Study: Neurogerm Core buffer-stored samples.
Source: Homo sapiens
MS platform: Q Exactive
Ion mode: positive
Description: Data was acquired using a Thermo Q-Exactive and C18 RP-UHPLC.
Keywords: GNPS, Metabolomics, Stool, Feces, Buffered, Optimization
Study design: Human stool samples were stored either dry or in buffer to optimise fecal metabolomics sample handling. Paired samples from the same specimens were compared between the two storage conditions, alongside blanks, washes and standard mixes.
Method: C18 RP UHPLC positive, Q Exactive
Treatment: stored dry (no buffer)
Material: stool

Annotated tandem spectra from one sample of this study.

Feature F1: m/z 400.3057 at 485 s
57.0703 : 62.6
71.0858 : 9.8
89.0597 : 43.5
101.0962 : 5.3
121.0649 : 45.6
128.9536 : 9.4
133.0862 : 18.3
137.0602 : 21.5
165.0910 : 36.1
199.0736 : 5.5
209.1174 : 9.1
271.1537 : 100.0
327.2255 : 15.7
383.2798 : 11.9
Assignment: C22H42NO5+; most likely C22H38O5 as [M+NH4]+. No structure assigned.
Peak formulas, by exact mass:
- m/z 57.0703 C4H9+
- m/z 71.0858 C5H11+
- m/z 101.0962 C6H13O+
- m/z 121.0649 C8H9O+
- m/z 137.0602 C8H9O2+
- m/z 165.0910 C10H13O2+
- m/z 209.1174 C12H17O3+
- m/z 271.1537 C14H23O5+
- m/z 383.2798 C22H39O5+ (loss of NH3)
Ranked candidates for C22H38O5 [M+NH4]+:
- Triton X-45(n=4), CC(C)(C)CC(C)(C)c1ccc(OCCOCCOCCOCCO)cc1 0.32
- not listed 0.68

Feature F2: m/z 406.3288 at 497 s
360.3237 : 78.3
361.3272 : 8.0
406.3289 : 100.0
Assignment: The ion is C23H45NNaO3+.
Peak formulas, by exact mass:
- m/z 360.3237 C22H43NNaO+ (loss of CH2O2)
- m/z 406.3289 C23H45NNaO3+ precursor
Ranked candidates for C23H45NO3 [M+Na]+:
- Serinolamide A, CCCCCCCCCCCCCC=CCCC(=O)N(C)C(CO)COC 0.26
- 11-(dodecanoylamino)undecanoic acid, CCCCCCCCCCCC(=O)NCCCCCCCCCCC(=O)O 0.04
- not listed 0.70

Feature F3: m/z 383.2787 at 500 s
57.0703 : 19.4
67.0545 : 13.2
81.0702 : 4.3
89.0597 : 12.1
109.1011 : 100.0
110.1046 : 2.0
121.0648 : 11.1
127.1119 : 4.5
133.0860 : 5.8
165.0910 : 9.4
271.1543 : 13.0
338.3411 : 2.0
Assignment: C22H39O5+; most likely C22H38O5 as [M+H]+. No structure assigned.
Peak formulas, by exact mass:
- m/z 57.0703 C4H9+
- m/z 67.0545 C5H7+
- m/z 81.0702 C6H9+
- m/z 109.1011 C8H13+
- m/z 121.0648 C8H9O+
- m/z 127.1119 C8H15O+
- m/z 165.0910 C10H13O2+
- m/z 271.1543 C14H23O5+
Ranked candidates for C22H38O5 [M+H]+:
- Triton X-45(n=4), CC(C)(C)CC(C)(C)c1ccc(OCCOCCOCCOCCO)cc1 0.45
- not listed 0.55

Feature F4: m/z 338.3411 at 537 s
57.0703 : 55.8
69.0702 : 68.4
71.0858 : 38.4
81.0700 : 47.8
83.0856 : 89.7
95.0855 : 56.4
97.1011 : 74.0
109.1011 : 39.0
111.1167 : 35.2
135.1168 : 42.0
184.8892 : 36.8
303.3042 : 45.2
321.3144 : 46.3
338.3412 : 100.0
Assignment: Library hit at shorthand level: FA 22:1 amide | C22H43NO | [M+H]+. Double-bond position and branching are not determined.
Peak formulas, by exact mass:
- m/z 57.0703 C4H9+
- m/z 69.0702 C5H9+
- m/z 71.0858 C5H11+
- m/z 81.0700 C6H9+
- m/z 83.0856 C6H11+
- m/z 95.0855 C7H11+
- m/z 97.1011 C7H13+
- m/z 109.1011 C8H13+
- m/z 111.1167 C8H15+
- m/z 135.1168 C10H15+
- m/z 303.3042 C22H39+ (loss of H2O + NH3)
- m/z 321.3144 C22H41O+ (loss of NH3)
- m/z 338.3412 C22H44NO+ precursor

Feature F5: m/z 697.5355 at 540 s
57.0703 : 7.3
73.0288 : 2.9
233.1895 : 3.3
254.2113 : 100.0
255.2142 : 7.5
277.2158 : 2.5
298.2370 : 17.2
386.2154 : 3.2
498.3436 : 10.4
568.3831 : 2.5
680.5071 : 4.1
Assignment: Formula C39H69NO8 ([M+NH4]+), rings plus double bonds: 6. No structure assigned.
Peak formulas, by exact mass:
- m/z 57.0703 C4H9+
- m/z 254.2113 C15H28NO2+
- m/z 298.2370 C17H32NO3+
- m/z 498.3436 C27H48NO7+
- m/z 680.5071 C39H70NO8+ (loss of NH3)
